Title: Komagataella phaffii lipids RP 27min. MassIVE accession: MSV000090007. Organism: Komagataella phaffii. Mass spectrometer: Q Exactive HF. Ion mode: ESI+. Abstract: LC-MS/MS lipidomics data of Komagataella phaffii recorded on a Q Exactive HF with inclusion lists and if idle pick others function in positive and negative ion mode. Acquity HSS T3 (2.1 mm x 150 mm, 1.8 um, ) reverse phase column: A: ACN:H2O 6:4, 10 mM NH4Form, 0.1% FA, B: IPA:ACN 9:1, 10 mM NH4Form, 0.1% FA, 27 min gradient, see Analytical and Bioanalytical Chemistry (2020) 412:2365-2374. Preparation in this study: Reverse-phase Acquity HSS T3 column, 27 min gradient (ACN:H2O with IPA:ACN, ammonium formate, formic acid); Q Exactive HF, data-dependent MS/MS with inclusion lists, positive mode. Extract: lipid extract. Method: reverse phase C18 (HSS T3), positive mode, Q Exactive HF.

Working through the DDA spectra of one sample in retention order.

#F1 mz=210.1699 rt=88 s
- >33%: 59.0498 [C3H7O+] / 117.0911 [C6H13O2+] / 193.1435
- 8-33%: 87.0447 [C4H7O2+]
- <8%: 57.0341 [C3H5O+] / 89.0602 [C4H9O2+] / 107.0709 [C4H11O3+] / 135.1023 [C6H15O3+] / 163.0977 / 175.1342 [C9H19O3+]
Interpretation: C9H24NO4+; most likely C9H20O4 as [M+NH4]+. No structure assigned. Class: Organooxygen compounds.
Structure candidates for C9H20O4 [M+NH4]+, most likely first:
  1-[2-(2-hydroxypropoxy)propoxy]propan-2-ol, CC(O)COCC(C)OCC(C)O, p=14%
  3-[3-(3-hydroxypropoxy)propoxy]propan-1-ol, OCCCOCCCOCCCO, p=12%
  2-[2-(2-hydroxypropoxy)propoxy]propan-1-ol, CC(O)COC(C)COC(C)CO, p=7%
  none of these, p=67%

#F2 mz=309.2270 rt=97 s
- >33%: 59.0499 [C3H7O+] / 117.0920 [C6H13O2+]
- 8-33%: 57.0342 [C3H5O+] / 59.0481 / 101.0605 [C5H9O2+] / 175.1342 [C9H19O3+]
- <8%: 65.8888 / 99.0808 [C6H11O+] / 115.0765 [C6H11O2+] / 116.8668
Interpretation: C15H33O6+; most likely C15H32O6 as [M+H]+. No structure assigned.
Structure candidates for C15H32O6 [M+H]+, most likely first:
  PPG (5), CC(O)COC(C)COC(C)COC(C)COC(C)CO, p=30%
  CC(O)COCC(C)OC(C)COCC(C)OC(C)CO, p=6%
  CC(O)COC(C)COCC(C)OCC(C)OCC(C)O, p=5%
  none of these, p=59%

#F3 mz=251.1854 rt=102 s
- >33%: 59.0499 [C3H7O+] / 117.0920 [C6H13O2+]
- 8-33%: 57.0342 [C3H5O+] / 59.0480 / 101.0606 [C5H9O2+]
- <8%: 89.0602 / 98.9848 / 175.1338 [C9H19O3+] / 251.1874 [precursor]
Interpretation: C12H27O5+; most likely C12H26O5 as [M+H]+. No structure assigned. Class: Organooxygen compounds.
Structure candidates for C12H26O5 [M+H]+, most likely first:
  Tetrapropylene glycol, CC(O)COC(C)COC(C)COC(C)CO, p=46%
  CC(O)COC(C)COCC(C)OCC(C)O, p=9%
  CC(O)COCC(C)OC(C)COCC(C)O, p=5%
  none of these, p=40%

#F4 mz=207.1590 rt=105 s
- >33%: 89.0605 [C4H9O2+ from *CCOCCO]
- 8-33%: 55.0550 [C4H7+] / 73.0654 [C4H9O+ from *OCCCC] / 101.0969 [C6H13O+ from *CCOCCCC] / 133.0872 [C6H13O3+ from *CCOCCOCCO] / 151.0979 [C6H15O4+ from *OCCOCCOCCO]
- <8%: 57.0706 [C4H9+ from *CCCC] / 59.0499 [C3H7O+] / 73.0630 / 145.1230 [C8H17O2+ from *CCOCCOCCCC]
Interpretation: [M+H]+ of C10H22O4: Triethylene glycol monobutyl ether, CCCCOCCOCCOCCO. Class: Organooxygen compounds.
Structure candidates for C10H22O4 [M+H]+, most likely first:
  Triethylene glycol monobutyl ether, CCCCOCCOCCOCCO, p=94%
  none of these, p=6%

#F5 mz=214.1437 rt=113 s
- >33%: 123.1179 [C9H15+] / 153.1288 [C10H17O+]
- 8-33%: 71.0498 [C4H7O+] / 81.0706 [C6H9+] / 93.0707 [C7H9+] / 95.0863 [C7H11+] / 107.0864 [C8H11+] / 135.1180 [C10H15+]
- <8%: 69.0706 [C5H9+] / 109.1023 [C8H13+]
Interpretation: Composition C11H20NO3+; not identified further.

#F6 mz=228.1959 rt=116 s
- >33%: 109.1022 [C8H13+] / 175.1499 [C13H19+] / 193.1590
- 8-33%: 81.0706 [C6H9+] / 83.0863 [C6H11+] / 95.0865 [C7H11+] / 97.1020 [C7H13+] / 119.0867 [C9H11+] / 133.1024 [C10H13+] / 228.1963 [precursor]
Interpretation: Composition C13H26NO2+; not identified further. Class: Fatty Acyls.

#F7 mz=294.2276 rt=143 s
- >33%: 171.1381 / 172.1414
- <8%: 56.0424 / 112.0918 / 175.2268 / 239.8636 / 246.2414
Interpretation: Unassigned.

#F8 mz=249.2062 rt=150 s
- >33%: 59.0500 [C3H7O+]
- 8-33%: 57.0707 [C4H9+] / 115.1128 [C7H15O+]
- <8%: 117.0920 [C6H13O2+] / 173.1555 [C10H21O2+] / 211.1684
Interpretation: Composition C13H29O4+; not identified further.

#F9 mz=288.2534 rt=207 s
- >33%: 88.0765 [C4H10NO+] / 106.0872 [C4H12NO2+]
- 8-33%: 227.2009 / 288.2538 [precursor]
- <8%: 90.9773 / 211.9978 / 212.0102 / 270.2451
Interpretation: Lauryl diethanolamide, CCCCCCCCCCCC(=O)N(CCO)CCO or a close isomer (C16H33NO3, [M+H]+). Class: Fatty Acyls.
Structure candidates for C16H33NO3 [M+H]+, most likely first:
  Lauryl diethanolamide, CCCCCCCCCCCC(=O)N(CCO)CCO, p=16%
  none of these, p=84%

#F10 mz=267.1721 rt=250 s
- >33%: 98.9851 [H4O4P+]
- 8-33%: 155.0483 [C4H12O4P+]
- <8%: 211.1108
Interpretation: [M+H]+ of C12H27O4P: Tributyl phosphate, CCCCOP(=O)(OCCCC)OCCCC.
Structure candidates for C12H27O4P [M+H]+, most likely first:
  Tributyl phosphate, CCCCOP(=O)(OCCCC)OCCCC, p=90%
  none of these, p=10%

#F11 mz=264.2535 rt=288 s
- >33%: 107.0713 [C4H11O3+]
- 8-33%: 57.0707 [C4H9+] / 71.0861 [C5H11+] / 85.1019 [C6H13+] / 89.0606
- <8%: 61.0424 / 110.0730 / 247.2288 [C14H31O3+] / 256.7864
Interpretation: C14H34NO3+; most likely C14H30O3 as [M+NH4]+. No structure assigned.
Structure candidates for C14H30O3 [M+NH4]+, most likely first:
  2-(2-decoxyethoxy)ethanol, CCCCCCCCCCOCCOCCO, p=24%
  2-[2-(8-methylnonoxy)ethoxy]ethanol, CC(C)CCCCCCCOCCOCCO, p=8%
  2-[2-(7-methylnonoxy)ethoxy]ethanol, CCC(C)CCCCCCOCCOCCO, p=4%
  none of these, p=64%

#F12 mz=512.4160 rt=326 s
- >33%: 89.0605 [C4H9O2+] / 133.0871 [C6H13O3+] / 177.1140 [C8H17O4+] / 327.2018
- 8-33%: 209.8198 / 209.8324 / 239.1505 [C10H23O6+] / 283.1776 [C12H27O7+]
- <8%: 178.2032 / 221.1399 [C10H21O5+]
Interpretation: C26H58NO8+; most likely C26H54O8 as [M+NH4]+. No structure assigned. Class: Organooxygen compounds.
Structure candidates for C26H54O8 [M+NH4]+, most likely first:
  Dodecylheptaglycol, CCCCCCCCCCCCOCCOCCOCCOCCOCCOCCOCCO, p=28%
  CCCCCCCCCCC(C)OCCOCCOCCOCCOCCOCCOCCO (in silico), p=5%
  none of these, p=67%

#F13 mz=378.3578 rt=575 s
- >33%: 57.0706 [C4H9+] / 59.0499 [C3H7O+] / 71.0862 [C5H11+] / 85.1019 [C6H13+] / 210.8637
- 8-33%: 99.1177 [C7H15+] / 113.1329 [C8H17+] / 117.0912 [C6H13O2+] / 169.1959 [C12H25+]
- <8%: 197.9598
Interpretation: C21H48NO4+; most likely C21H44O4 as [M+NH4]+. No structure assigned.
Structure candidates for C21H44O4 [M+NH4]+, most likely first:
  1-[1-(1-dodecoxypropan-2-yloxy)propan-2-yloxy]propan-2-ol, CCCCCCCCCCCCOCC(C)OCC(C)OCC(C)O, p=52%
  2-[2-(2-dodecoxypropoxy)propoxy]propan-1-ol, CCCCCCCCCCCCOC(C)COC(C)COC(C)CO, p=8%
  none of these, p=40%

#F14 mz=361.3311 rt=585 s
- >33%: 57.0706 [C4H9+] / 59.0499 [C3H7O+] / 71.0862 [C5H11+] / 85.1019 [C6H13+]
- 8-33%: 99.1171 [C7H15+] / 117.0919 [C6H13O2+] / 173.1183 [C9H17O3+] / 210.9980
- <8%: 284.2425 / 311.8773
Interpretation: C21H45O4+; most likely C21H44O4 as [M+H]+. No structure assigned.
Structure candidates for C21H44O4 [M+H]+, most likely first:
  1-[1-(1-dodecoxypropan-2-yloxy)propan-2-yloxy]propan-2-ol, CCCCCCCCCCCCOCC(C)OCC(C)OCC(C)O, p=36%
  2-[2-(2-dodecoxypropoxy)propoxy]propan-1-ol, CCCCCCCCCCCCOC(C)COC(C)COC(C)CO, p=8%
  none of these, p=56%

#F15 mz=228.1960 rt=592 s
- >33%: 95.0857 [C7H11+] / 109.1014 [C8H13+] / 175.1484 / 193.1589
- 8-33%: 83.0856 [C6H11+] / 97.1014 [C7H13+] / 133.1015 [C10H13+] / 151.1485 / 211.1696 / 228.1963 [precursor]
Interpretation: Formula only (level 4): ion C13H26NO2+; adduct uncertain.

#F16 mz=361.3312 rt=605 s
- >33%: 57.0706 [C4H9+] / 59.0499 [C3H7O+] / 71.0862 [C5H11+] / 85.1019 [C6H13+]
- 8-33%: 99.1176 [C7H15+] / 117.0918 [C6H13O2+] / 212.1387 / 212.1502
- <8%: 113.1332 [C8H17+] / 263.7448
Interpretation: C21H45O4+; most likely C21H44O4 as [M+H]+. No structure assigned.
Structure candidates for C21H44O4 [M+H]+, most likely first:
  1-[1-(1-dodecoxypropan-2-yloxy)propan-2-yloxy]propan-2-ol, CCCCCCCCCCCCOCC(C)OCC(C)OCC(C)O, p=37%
  2-[2-(2-dodecoxypropoxy)propoxy]propan-1-ol, CCCCCCCCCCCCOC(C)COC(C)COC(C)CO, p=8%
  none of these, p=55%

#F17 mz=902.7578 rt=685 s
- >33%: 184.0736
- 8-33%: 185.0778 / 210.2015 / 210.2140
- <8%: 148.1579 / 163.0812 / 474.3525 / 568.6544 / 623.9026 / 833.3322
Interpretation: Lipid: PC 44:0 (C52H104NO8P, [M+H]+). Sum composition; the individual chains are not resolved.

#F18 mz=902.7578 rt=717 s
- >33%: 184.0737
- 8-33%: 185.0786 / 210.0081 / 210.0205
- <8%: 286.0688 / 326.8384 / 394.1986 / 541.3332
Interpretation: Lipid: PC 44:0 (C52H104NO8P, [M+H]+).

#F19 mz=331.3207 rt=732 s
- >33%: 57.0707 [C4H9+] / 71.0862 [C5H11+] / 85.1020 [C6H13+]
- 8-33%: 57.0690 / 59.0499 [C3H7O+] / 98.9850 / 176.9906 / 210.1990 / 210.2117
- <8%: 99.1175 [C7H15+]
Interpretation: C20H43O3+; most likely C20H42O3 as [M+H]+. No structure assigned.

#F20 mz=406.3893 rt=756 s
- >33%: 57.0707 [C4H9+] / 59.0499 [C3H7O+] / 71.0863 [C5H11+] / 85.1020 [C6H13+] / 117.0921 [C6H13O2+]
- 8-33%: 57.0690 / 99.1178 [C7H15+] / 113.1334 [C8H17+] / 141.1649 [C10H21+] / 360.3280
Interpretation: C23H52NO4+; most likely C23H48O4 as [M+NH4]+. No structure assigned.
Structure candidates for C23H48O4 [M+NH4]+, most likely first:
  CCCCCCCCCCCCCCOCC(C)OCC(C)OCC(C)O, p=48%
  2-[2-(2-tetradecoxypropoxy)propoxy]propan-1-ol, CCCCCCCCCCCCCCOC(C)COC(C)COC(C)CO, p=4%
  none of these, p=48%

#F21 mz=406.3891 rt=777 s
- >33%: 57.0706 [C4H9+] / 59.0499 [C3H7O+] / 71.0862 [C5H11+] / 85.1019 [C6H13+]
- 8-33%: 99.1171 [C7H15+] / 111.1175 [C8H15+] / 113.1334 [C8H17+] / 117.0919 [C6H13O2+] / 141.1646 [C10H21+] / 255.2701
Interpretation: C23H52NO4+; most likely C23H48O4 as [M+NH4]+. No structure assigned.
Structure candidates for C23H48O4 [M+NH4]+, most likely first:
  CCCCCCCCCCCCCCOCC(C)OCC(C)OCC(C)O, p=48%
  2-[2-(2-tetradecoxypropoxy)propoxy]propan-1-ol, CCCCCCCCCCCCCCOC(C)COC(C)COC(C)CO, p=4%
  none of these, p=48%

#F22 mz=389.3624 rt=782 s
- >33%: 57.0707 [C4H9+] / 59.0500 [C3H7O+] / 71.0862 [C5H11+] / 85.1020 [C6H13+]
- 8-33%: 57.0689 / 60.0815 / 99.1175 [C7H15+]
- <8%: 83.0863 [C6H11+] / 113.1334 [C8H17+] / 117.0920 [C6H13O2+]
Interpretation: Composition C23H49O4+; not identified further.
Structure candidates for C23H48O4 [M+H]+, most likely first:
  CCCCCCCCCCCCCCOCC(C)OCC(C)OCC(C)O, p=13%
  2-[2-(2-tetradecoxypropoxy)propoxy]propan-1-ol, CCCCCCCCCCCCCCOC(C)COC(C)COC(C)CO, p=11%
  2-[2-(2-tetradecan-4-yloxypropoxy)propoxy]propan-1-ol, CCCCCCCCCCC(CCC)OC(C)COC(C)COC(C)CO, p=3%
  1-[2-(2-tetradecoxypropoxy)propoxy]propan-1-ol, CCCCCCCCCCCCCCOC(C)COC(C)COC(O)CC, p=3%
  none of these, p=70%

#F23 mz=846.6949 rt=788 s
- >33%: 184.0737
- 8-33%: 210.1170 / 210.1298 [C15H16N+]
- <8%: 79.0228 / 135.8512 / 155.0798 / 335.0620 / 343.0059 / 395.0562 / 423.4755
Interpretation: Level 3: PC 40:0 | C48H96NO8P | [M+H]+. Only the total of carbons and double bonds is known.

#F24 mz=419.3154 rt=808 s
- >33%: 57.0706 [C4H9+] / 71.0862 [C5H11+] / 85.1019 [C6H13+] / 149.0247 [C8H5O3+]
- 8-33%: 127.1490 [C9H19+]
- <8%: 71.0155 / 127.1399 / 167.0350 [C8H7O4+] / 407.0637
Interpretation: The ion is best explained as C26H43O4+.

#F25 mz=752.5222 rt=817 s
- >33%: 184.0735 / 210.8531
- 8-33%: 185.0784
- <8%: 146.8757 / 224.7594 / 308.6888 / 412.4562 [C27H58NO+] / 564.8794
Interpretation: Lipid: PC 34:5 (C42H74NO8P, [M+H]+).

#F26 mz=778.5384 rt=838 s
- >33%: 184.0737 [C9H12O4+•]
- 8-33%: 185.0772 / 186.0786
- <8%: 86.0607 [C4H8NO+] / 166.0354 / 343.3409 / 386.2831 / 448.3478 [C27H46NO4+] / 667.4809 / 723.8771
Interpretation: phosphatidylcholine; PC 36:6; C44H76NO8P; [M+H]+.

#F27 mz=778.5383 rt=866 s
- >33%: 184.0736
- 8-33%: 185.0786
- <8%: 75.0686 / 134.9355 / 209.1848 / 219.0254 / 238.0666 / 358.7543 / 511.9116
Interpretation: PC 36:6, C44H76NO8P, [M+H]+; phosphatidylcholine by its class-specific fragments.

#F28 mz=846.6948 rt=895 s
- >33%: 184.0737 [C9H12O4+•]
- 8-33%: 185.0780
- <8%: 79.8966 / 135.0751 / 153.8666 / 401.0273 / 454.4339 / 618.7664 / 618.8253 / 628.7467
Interpretation: Fragments are those of a phosphatidylcholine. Mass fits PC 40:0, C48H96NO8P, as [M+H]+.

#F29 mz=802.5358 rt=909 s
- >33%: 146.9832 [C2H5NaO4P+] / 619.4712
- 8-33%: 86.0971 [C5H12N+] / 597.4907 / 743.4686 [C41H69NaO8P+]
- <8%: 322.7485 / 471.8177 / 541.4572 / 616.6821
Interpretation: C44H78NNaO8P+; most likely C44H78NO8P as [M+Na]+. No structure assigned.

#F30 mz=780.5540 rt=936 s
- >33%: 184.0737 [C9H12O4+•]
- 8-33%: 185.0786
- <8%: 116.0231 / 296.9213 / 324.6869 / 354.9851 / 387.8503 / 495.5113 / 531.5461 / 732.4260
Interpretation: PC 36:5, C44H78NO8P, [M+H]+; phosphatidylcholine by its class-specific fragments.

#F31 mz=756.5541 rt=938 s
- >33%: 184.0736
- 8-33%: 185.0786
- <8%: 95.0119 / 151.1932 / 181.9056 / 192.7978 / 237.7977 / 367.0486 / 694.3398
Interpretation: PC 34:3, C42H78NO8P, [M+H]+; phosphatidylcholine by its class-specific fragments.

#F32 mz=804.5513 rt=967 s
- >33%: 146.9830 [C2H5NaO4P+] / 621.4864
- 8-33%: 86.0971 [C5H12N+] / 599.5090 [C39H67O4+] / 745.4814 / 804.5574 [precursor]
- <8%: 71.9216 / 197.2076 / 324.3529 / 508.0381
Interpretation: C44H80NNaO8P+; most likely C44H80NO8P as [M+Na]+. No structure assigned.

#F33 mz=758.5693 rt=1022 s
- >33%: 184.0737 [C9H12O4+•]
- 8-33%: 185.0771 / 186.0793 / 210.7913
- <8%: 88.9231 / 88.9298 / 210.8036 / 688.1896
Interpretation: [M+H]+ of PC 34:2, C42H80NO8P (rule-based lipid annotation).

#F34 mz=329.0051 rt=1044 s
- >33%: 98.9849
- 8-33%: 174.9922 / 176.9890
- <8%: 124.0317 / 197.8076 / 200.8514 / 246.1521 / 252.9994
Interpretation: Not annotated.

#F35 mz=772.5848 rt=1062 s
- >33%: 184.0736
- 8-33%: 603.5349
- <8%: 137.0947 / 180.0866 / 265.2548 [C18H33O+] / 270.2814 [C17H36NO+] / 680.1863
Interpretation: Level 4: C43H83NO8P+.

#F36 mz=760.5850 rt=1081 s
- >33%: 184.0736
- 8-33%: 185.0785
- <8%: 139.8625 / 182.0020 [C7H5NO3P+] / 250.1253 [C17H16NO+] / 266.1963 / 281.0659 / 631.6761 / 695.1616 / 715.9738
Interpretation: [M+H]+ of PC 34:1, C42H82NO8P (rule-based lipid annotation).

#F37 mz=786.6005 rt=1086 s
- >33%: 184.0737
- 8-33%: 185.0788
- <8%: 72.1054 / 186.0790 / 221.0648 / 270.3397 / 290.1900 [C14H29NO3P+] / 371.0326 / 385.6689 / 773.7211
Interpretation: [M+H]+ of PC 36:2, C44H84NO8P (rule-based lipid annotation). Sum composition; the individual chains are not resolved.

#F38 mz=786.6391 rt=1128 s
- >33%: 60.0816 [C3H10N+] / 184.0737 [C9H12O4+•]
- 8-33%: 59.0612 / 197.0822 [C10H13O4+]
- <8%: 97.1017 [C7H13+] / 257.9509 / 435.2452 / 578.5141 / 648.6556 / 723.6035
Interpretation: Formula only (level 4): ion C45H89NO7P+; adduct uncertain.
